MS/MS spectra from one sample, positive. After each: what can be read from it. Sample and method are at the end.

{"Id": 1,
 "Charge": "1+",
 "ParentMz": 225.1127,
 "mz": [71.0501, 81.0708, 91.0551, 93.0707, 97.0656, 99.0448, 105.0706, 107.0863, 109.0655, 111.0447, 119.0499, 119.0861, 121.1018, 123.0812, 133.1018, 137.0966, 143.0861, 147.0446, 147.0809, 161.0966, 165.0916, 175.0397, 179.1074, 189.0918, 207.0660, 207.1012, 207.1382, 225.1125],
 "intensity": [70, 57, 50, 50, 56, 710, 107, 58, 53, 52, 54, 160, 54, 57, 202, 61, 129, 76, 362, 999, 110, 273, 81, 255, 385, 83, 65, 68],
 "assignment": ["C4H7O+", "C6H9+", "C7H7+", "C7H9+", "C6H9O+", "C5H7O2+", "C8H9+", "C8H11+", "C7H9O+", "C6H7O2+", "C8H7O+", "C9H11+", "C9H13+", "C8H11O+", "C10H13+", "C9H13O+", "C11H11+", "C9H7O2+", "C10H11O+", "C11H13O+", "C10H13O2+", "", "C11H15O2+", "C12H13O2+", "", "", "", "C12H17O4+ precursor"]}
-> Composition C12H17O4+; not identified further. Elutes at 812 s.

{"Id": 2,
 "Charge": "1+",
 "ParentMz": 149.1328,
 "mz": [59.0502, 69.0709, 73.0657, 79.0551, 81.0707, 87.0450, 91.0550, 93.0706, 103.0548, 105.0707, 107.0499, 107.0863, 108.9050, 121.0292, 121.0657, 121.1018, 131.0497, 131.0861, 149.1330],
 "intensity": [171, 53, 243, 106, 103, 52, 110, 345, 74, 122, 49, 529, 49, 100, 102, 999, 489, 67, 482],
 "assignment": ["", "C5H9+", "", "C6H7+", "C6H9+", "", "C7H7+", "C7H9+", "", "C8H9+", "", "C8H11+", "", "", "", "C9H13+", "", "", "C11H17+ precursor"]}
-> Composition C11H17+; not identified further. Elutes at 812 s.

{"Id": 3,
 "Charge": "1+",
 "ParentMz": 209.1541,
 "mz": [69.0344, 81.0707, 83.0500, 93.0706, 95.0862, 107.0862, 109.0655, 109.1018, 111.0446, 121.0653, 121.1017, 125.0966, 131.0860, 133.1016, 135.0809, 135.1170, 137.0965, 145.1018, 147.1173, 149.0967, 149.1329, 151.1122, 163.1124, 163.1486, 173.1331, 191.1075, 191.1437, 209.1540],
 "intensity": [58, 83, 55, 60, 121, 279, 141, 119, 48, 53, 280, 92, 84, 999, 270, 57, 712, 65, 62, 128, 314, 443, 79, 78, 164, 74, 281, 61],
 "assignment": ["C4H5O+", "C6H9+", "C5H7O+", "C7H9+", "C7H11+", "C8H11+", "C7H9O+", "C8H13+", "C6H7O2+", "C8H9O+", "C9H13+", "C8H13O+", "C10H11+", "C10H13+", "C9H11O+", "C10H15+", "C9H13O+", "C11H13+", "C11H15+", "C10H13O+", "C11H17+", "C10H15O+", "C11H15O+", "C12H19+", "C13H17+", "", "C13H19O+", "C13H21O2+ precursor"]}
-> Composition C13H21O2+; not identified further. Elutes at 812 s.

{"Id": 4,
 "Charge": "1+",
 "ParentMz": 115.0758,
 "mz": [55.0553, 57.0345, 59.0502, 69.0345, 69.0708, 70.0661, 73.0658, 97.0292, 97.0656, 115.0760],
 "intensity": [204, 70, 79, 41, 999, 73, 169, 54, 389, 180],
 "assignment": ["C4H7+", "", "C3H7O+", "C4H5O+", "C5H9+", "", "C4H9O+", "", "C6H9O+", "C6H11O2+ precursor"]}
-> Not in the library, but it fragments like Mevalolactone (CC1(O)CCOC(=O)C1) offset by -15.9949 = -O. Formula C6H10O2, [M+H]+. Reads as one oxygen fewer (a deoxy form). The formula is firmer than the structure. Elutes at 813 s.

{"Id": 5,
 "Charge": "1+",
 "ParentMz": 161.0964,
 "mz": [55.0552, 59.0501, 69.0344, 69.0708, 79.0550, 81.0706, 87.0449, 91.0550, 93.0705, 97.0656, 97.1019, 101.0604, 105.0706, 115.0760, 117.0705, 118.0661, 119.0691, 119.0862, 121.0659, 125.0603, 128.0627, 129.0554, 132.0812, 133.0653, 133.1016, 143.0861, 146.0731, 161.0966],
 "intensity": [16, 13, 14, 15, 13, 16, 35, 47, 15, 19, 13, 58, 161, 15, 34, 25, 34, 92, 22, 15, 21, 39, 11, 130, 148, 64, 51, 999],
 "assignment": ["C4H7+", "C3H7O+", "C4H5O+", "C5H9+", "C6H7+", "C6H9+", "", "C7H7+", "C7H9+", "C6H9O+", "", "", "C8H9+", "", "C9H9+", "", "", "C9H11+", "C8H9O+", "", "C10H8+•", "", "", "C9H9O+", "C10H13+", "C11H11+", "C10H10O+•", "C11H13O+ precursor"]}
-> Composition C11H13O+; not identified further. May be an in-source fragment of scan 1. Elutes at 813 s.

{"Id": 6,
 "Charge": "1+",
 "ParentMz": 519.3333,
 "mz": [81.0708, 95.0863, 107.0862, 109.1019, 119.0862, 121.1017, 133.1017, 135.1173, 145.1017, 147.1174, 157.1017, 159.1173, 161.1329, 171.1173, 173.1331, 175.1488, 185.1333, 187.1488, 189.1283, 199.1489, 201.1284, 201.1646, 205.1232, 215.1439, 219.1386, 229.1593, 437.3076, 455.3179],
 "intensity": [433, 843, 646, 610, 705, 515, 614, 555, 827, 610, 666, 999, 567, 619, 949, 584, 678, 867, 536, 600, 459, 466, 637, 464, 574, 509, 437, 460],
 "assignment": ["C6H9+", "C7H11+", "C8H11+", "C8H13+", "C9H11+", "C9H13+", "C10H13+", "C10H15+", "C11H13+", "C11H15+", "C12H13+", "C12H15+", "C12H17+", "C13H15+", "C13H17+", "C13H19+", "C14H17+", "C14H19+", "C13H17O+", "C15H19+", "C14H17O+", "C15H21+", "C13H17O2+", "C15H19O+", "C14H19O2+", "C16H21O+", "C29H41O3+", "C29H43O4+"]}
-> C30H47O7+; most likely C30H46O7 as [M+H]+. No structure assigned. Elutes at 813 s.

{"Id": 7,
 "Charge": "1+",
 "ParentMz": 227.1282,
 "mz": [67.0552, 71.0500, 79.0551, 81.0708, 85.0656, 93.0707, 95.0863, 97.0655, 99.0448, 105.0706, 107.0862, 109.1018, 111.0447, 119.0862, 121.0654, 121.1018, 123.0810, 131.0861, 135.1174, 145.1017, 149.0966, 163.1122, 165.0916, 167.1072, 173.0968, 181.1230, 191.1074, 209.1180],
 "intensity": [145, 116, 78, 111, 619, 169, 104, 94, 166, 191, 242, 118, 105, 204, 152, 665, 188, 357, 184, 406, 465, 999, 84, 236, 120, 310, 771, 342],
 "assignment": ["C5H7+", "C4H7O+", "C6H7+", "C6H9+", "C5H9O+", "C7H9+", "C7H11+", "C6H9O+", "C5H7O2+", "C8H9+", "C8H11+", "C8H13+", "C6H7O2+", "C9H11+", "C8H9O+", "C9H13+", "C8H11O+", "C10H11+", "C10H15+", "C11H13+", "C10H13O+", "C11H15O+", "C10H13O2+", "C10H15O2+", "C12H13O+", "C11H17O2+", "C12H15O2+", "C12H17O3+"]}
-> Composition C12H19O4+; not identified further. Elutes at 814 s.
Possible structures for C12H18O4 [M+H]+ (probability): 12-hydroxyjasmonic acid, O=C(O)CC1CCC(=O)C1CC=CCCO 7% | 5-[4-(5-oxooxolan-2-yl)butyl]oxolan-2-one, O=C1CCC(CCCCC2CCC(=O)O2)O1 7% | none of these 86%

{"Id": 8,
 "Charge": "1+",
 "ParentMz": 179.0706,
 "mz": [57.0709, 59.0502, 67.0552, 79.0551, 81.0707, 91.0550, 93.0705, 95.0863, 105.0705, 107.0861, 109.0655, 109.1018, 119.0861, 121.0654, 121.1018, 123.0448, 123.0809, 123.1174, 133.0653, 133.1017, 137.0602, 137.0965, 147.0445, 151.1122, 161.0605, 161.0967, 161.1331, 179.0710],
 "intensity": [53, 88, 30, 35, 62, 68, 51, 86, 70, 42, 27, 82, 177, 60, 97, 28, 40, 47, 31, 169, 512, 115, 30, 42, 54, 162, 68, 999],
 "assignment": ["", "C3H7O+", "C5H7+", "C6H7+", "C6H9+", "C7H7+", "C7H9+", "C7H11+", "C8H9+", "C8H11+", "C7H9O+", "", "", "C8H9O+", "", "C7H7O2+", "C8H11O+", "", "C9H9O+", "", "C8H9O2+", "", "C9H7O2+", "", "C10H9O2+", "", "", "C10H11O3+ precursor"]}
-> C10H11O3+; most likely C10H10O3 as [M+H]+. No structure assigned. Elutes at 815 s.

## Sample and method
Species: Mus musculus
MS platform: Q-Exactive
Study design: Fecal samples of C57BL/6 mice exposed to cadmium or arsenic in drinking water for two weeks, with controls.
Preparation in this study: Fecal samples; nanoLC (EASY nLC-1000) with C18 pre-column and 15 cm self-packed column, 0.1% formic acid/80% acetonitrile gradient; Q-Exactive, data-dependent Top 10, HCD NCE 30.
Medium: drinking water
Material: feces
Time: 2 weeks exposure
Method: nanoLC Q-Exactive positive DDA
Strain: C57BL/6
Dataset: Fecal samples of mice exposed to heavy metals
